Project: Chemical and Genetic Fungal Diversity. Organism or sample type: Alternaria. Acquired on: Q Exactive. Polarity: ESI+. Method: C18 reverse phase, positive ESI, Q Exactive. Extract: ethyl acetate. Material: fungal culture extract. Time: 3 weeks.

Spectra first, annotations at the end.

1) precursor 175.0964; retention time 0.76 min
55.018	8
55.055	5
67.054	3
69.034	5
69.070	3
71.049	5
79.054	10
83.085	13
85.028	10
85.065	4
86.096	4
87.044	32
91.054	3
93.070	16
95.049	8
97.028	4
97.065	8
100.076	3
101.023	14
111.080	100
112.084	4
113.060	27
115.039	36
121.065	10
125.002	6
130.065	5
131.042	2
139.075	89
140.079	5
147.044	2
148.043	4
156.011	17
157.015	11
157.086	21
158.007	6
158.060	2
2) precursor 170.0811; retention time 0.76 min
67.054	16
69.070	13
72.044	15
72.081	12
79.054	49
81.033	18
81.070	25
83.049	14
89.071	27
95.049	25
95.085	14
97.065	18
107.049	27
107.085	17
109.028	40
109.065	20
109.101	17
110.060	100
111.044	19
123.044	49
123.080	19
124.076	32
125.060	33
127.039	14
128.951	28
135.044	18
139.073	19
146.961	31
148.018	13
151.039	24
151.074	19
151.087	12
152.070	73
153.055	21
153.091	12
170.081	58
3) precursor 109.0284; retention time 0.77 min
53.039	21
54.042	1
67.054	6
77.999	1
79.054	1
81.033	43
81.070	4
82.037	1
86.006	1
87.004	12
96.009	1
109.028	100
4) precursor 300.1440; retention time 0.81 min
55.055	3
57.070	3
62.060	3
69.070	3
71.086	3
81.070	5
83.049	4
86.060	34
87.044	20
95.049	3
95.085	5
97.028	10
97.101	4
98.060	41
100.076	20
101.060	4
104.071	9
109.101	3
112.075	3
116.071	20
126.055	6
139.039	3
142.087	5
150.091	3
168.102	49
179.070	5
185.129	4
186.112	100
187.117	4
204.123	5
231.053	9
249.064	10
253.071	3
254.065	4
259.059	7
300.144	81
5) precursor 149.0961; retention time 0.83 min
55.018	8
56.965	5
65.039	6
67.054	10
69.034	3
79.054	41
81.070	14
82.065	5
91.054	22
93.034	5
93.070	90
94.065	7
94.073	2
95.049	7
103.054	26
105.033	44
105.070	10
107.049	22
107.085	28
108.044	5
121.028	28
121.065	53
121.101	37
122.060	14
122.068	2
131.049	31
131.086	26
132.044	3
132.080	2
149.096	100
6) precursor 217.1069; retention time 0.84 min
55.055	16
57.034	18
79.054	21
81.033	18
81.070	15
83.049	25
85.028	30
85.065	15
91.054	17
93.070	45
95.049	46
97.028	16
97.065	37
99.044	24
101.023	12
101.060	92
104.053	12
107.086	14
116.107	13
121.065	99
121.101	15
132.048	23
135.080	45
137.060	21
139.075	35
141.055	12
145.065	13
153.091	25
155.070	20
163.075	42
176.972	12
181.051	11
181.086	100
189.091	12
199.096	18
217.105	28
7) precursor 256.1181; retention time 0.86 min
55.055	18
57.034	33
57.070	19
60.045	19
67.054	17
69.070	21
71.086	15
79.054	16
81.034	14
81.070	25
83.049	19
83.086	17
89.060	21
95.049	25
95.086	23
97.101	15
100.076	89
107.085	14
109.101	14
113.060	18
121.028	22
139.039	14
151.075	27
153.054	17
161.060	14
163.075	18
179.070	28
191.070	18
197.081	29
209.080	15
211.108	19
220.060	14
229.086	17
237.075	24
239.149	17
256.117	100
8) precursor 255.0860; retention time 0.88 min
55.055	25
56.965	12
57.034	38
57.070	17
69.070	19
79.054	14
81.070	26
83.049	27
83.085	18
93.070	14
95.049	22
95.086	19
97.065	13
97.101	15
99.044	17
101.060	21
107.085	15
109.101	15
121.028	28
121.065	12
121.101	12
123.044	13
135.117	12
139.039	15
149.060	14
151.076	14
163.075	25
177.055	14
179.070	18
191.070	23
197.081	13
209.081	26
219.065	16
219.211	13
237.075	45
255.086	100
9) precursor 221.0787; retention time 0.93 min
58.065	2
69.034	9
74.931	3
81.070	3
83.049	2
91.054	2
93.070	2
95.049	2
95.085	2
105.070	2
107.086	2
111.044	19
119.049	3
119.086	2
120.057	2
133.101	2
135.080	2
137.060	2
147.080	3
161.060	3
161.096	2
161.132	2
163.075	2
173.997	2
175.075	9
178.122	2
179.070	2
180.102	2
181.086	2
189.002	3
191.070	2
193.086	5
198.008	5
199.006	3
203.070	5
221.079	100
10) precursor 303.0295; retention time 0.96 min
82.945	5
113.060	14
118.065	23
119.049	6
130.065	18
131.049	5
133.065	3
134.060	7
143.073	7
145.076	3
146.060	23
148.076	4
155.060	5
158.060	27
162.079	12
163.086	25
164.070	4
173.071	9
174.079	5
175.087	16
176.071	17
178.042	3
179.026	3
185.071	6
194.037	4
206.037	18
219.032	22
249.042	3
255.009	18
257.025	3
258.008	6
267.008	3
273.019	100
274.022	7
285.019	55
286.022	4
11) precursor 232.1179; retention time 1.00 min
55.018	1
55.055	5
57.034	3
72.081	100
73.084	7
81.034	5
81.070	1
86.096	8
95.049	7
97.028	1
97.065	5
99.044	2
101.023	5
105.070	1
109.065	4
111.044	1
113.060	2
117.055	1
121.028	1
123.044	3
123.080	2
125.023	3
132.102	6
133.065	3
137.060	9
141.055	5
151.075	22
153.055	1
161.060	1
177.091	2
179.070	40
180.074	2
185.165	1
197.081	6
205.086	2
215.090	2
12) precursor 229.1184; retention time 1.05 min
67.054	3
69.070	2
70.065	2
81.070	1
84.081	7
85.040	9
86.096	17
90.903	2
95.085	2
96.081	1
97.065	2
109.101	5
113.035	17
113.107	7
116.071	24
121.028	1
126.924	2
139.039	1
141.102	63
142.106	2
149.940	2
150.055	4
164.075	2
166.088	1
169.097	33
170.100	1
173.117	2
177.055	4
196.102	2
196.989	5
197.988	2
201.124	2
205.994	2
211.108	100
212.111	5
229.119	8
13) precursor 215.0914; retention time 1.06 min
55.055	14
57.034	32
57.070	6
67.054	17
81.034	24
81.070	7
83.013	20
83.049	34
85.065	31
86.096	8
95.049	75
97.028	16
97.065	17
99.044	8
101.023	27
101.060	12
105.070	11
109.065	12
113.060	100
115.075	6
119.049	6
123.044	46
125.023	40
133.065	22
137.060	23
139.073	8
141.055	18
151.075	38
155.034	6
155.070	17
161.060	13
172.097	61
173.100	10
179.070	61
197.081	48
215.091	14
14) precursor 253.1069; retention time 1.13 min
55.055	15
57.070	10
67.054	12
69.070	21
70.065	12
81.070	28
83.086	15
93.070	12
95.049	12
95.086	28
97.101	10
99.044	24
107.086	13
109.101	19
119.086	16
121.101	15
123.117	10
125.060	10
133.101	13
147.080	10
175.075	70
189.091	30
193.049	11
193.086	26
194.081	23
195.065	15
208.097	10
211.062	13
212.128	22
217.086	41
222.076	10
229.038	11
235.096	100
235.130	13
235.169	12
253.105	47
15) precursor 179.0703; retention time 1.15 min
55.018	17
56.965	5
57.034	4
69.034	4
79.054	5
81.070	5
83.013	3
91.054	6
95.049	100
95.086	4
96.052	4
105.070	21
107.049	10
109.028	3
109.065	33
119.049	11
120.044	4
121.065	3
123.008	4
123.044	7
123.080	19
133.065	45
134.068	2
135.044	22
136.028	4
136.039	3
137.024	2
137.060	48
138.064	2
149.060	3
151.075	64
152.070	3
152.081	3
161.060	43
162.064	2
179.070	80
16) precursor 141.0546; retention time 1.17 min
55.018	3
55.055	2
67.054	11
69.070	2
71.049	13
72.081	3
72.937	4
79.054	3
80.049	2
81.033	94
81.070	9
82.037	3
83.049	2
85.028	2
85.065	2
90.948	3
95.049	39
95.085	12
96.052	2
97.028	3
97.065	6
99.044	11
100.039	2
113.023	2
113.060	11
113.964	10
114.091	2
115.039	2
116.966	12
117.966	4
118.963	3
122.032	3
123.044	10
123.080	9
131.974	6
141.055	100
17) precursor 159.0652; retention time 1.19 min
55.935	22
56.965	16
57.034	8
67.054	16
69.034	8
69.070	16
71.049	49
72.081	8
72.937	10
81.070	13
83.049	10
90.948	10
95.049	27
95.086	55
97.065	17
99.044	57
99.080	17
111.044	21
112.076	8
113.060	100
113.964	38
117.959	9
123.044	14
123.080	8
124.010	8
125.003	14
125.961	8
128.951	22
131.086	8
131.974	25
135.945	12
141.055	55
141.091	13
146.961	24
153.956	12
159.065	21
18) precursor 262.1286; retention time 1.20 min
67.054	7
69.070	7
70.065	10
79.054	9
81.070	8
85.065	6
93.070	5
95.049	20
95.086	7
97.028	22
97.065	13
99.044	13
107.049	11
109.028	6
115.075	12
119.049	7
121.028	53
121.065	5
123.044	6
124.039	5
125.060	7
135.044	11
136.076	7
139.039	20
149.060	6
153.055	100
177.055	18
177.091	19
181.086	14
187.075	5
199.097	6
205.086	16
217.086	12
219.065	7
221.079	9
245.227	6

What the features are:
1 (175.0964): C8H15O4+; most likely C8H14O4 as [M+H]+. No structure assigned.
2 (170.0811): Ion formula C8H12NO3+; adduct and structure open. Estimated probability 0.99.
3 (109.0284): Ion formula C6H5O2+; adduct and structure open. Estimated probability 1.00.
Possible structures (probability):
27% 1,4-benzoquinone, O=C1C=CC(=O)C=C1 as [M+H]+
10% 5-Hydroxymethyl-2-furancarboxaldehyde, O=Cc1ccc(CO)o1 as [M+H-H2O]+
6% 1,2-Benzoquinone, O=C1C=CC=CC1=O as [M+H]+
57% something else
4 (300.1440): Fragment formulas: 186.112 C9H16NO3+, 168.102 C9H14NO2+, 116.071 C5H10NO2+, 98.060 C5H8NO+, 87.044 C4H7O2+, 86.060 C4H8NO+. Ion formula C14H22NO6+; adduct and structure open. Estimated probability 0.93.
5 (149.0961): Ion formula C10H13O+; adduct and structure open.
6 (217.1069): Ion formula C10H17O5+; adduct and structure open.
7 (256.1181): Ion formula C12H18NO5+; adduct and structure open. Estimated probability 0.99.
8 (255.0860): C12H15O6+; most likely C12H14O6 as [M+H]+. No structure assigned. Estimated probability 0.77.
9 (221.0787): Ion formula C10H14NaO4+; adduct and structure open. This ion alone may not settle the call. Estimated probability 0.92.
10 (303.0295): Assigned ions: 285.019 C12H11Cl2N2O2+, 273.019 C11H11Cl2N2O2+, 163.086 C9H11N2O+, 158.060 C10H8NO+. C12H13Cl2N2O3+; most likely C12H12Cl2N2O3 as [M+H]+. No structure assigned. Estimated probability 0.92.
11 (232.1179): Ion formula C10H18NO5+; adduct and structure open.
12 (229.1184): Assigned ions: 211.108 C10H15N2O3+, 169.097 C8H13N2O2+, 141.102 C7H13N2O+. C10H17N2O4+; most likely C10H16N2O4 as [M+H]+. No structure assigned. Class: Carboxylic acids and derivatives. Estimated probability 1.00.
Possible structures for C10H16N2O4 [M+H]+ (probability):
23% CC(C)CC1NC(=O)C(CC(=O)O)NC1=O
77% something else
13 (215.0914): C10H15O5+; most likely C10H14O5 as [M+H]+. No structure assigned. Estimated probability 0.92.
14 (253.1069): Ion C13H17O5+; neutral C13H16O5, RDBE 6; structure open.
15 (179.0703): Fragments: 161.060 C10H9O2+, 151.075 C9H11O2+, 137.060 C8H9O2+, 133.065 C9H9O+, 109.065 C7H9O+, 95.049 C6H7O+. Ion formula C10H11O3+; adduct and structure open. Estimated probability 1.00.
16 (141.0546): Ion formula C7H9O3+; adduct and structure open. Estimated probability 0.99.
17 (159.0652): Ion formula C7H11O4+; adduct and structure open.
18 (262.1286): Fragment formulas: 153.055 C8H9O3+, 121.028 C7H5O2+, 97.028 C5H5O2+. C11H20NO6+; most likely C11H16O6 as [M+NH4]+. No structure assigned. Estimated probability 0.97.
